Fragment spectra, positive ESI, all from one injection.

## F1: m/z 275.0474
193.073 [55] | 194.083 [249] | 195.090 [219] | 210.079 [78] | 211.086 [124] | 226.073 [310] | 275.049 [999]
C13H10N2O3S, seen as [M+H]+. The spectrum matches Ensulizole, O=S(=O)(O)c1ccc2[nH]c(-c3ccccc3)nc2c1 (MSI level 2). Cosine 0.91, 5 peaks. Retention 2.9 min.
Assigned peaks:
m/z 195.090 C13H11N2+ (*c1ccc2[nH]c(-c3ccccc3)nc2c1)
m/z 211.086 C13H11N2O+
m/z 275.049 precursor

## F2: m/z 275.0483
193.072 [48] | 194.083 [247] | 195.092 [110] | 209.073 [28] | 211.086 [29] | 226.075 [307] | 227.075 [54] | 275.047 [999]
Level 2: Ensulizole | C13H10N2O3S | [M+H]+ | O=S(=O)(O)c1ccc2[nH]c(-c3ccccc3)nc2c1. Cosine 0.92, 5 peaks. Retention 2.9 min.
Assigned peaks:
m/z 195.092 C13H11N2+ (*c1ccc2[nH]c(-c3ccccc3)nc2c1)
m/z 211.086 C13H11N2O+
m/z 275.047 precursor

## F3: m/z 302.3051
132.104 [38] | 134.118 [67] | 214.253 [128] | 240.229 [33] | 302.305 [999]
Likely formula C18H40NO2 ([M]+, ion C18H40NO2+). Retention 6.4 min.
Assigned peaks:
m/z 134.118 C6H16NO2+
m/z 214.253 C14H32N+
m/z 302.305 precursor
Possible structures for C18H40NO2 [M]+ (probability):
dodecyl-(2-hydroxy-3-methoxypropyl)-dimethylazanium, CCCCCCCCCCCC[N+](C)(C)CC(O)COC 25%
dodecyl-[2-(2-hydroxyethoxy)ethyl]-dimethylazanium, CCCCCCCCCCCC[N+](C)(C)CCOCCO 8%
CCCCCCCCCCCC[N+](C)(C)CCC(O)CO (in silico) 5%
not listed 62%

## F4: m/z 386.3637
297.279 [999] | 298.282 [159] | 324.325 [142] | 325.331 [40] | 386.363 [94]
Ion formula C23H48NO3+; adduct and structure open. Retention 8.6 min.
Assigned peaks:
m/z 297.279 C19H37O2+
m/z 324.325 C21H42NO+
m/z 386.363 precursor

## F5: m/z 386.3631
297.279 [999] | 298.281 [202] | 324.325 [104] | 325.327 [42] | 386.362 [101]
Ion formula C23H48NO3+; adduct and structure open. Retention 8.6 min.
Assigned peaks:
m/z 297.279 C19H37O2+
m/z 324.325 C21H42NO+
m/z 386.362 precursor

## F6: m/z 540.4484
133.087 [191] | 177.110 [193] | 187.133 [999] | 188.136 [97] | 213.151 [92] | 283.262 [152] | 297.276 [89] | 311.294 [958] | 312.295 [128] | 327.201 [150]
Likely formula C28H58O8 ([M+NH4]+, ion C28H62NO8+). Class: Organooxygen compounds. Retention 9.5 min.
Assigned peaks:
m/z 187.133 C10H19O3+
m/z 283.262 C18H35O2+
m/z 327.201 C14H31O8+
Possible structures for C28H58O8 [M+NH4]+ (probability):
CCCCCCCCCCCCCCOCCOCCOCCOCCOCCOCCOCCO 45%
not listed 55%

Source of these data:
Organism listed for the study: Homo sapiens
MS platform: maXis
Preparation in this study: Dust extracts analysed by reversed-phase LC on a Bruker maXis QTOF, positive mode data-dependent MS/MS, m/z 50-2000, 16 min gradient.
Material: child mattress dust
Health: no asthma
Title: Mattress Dust
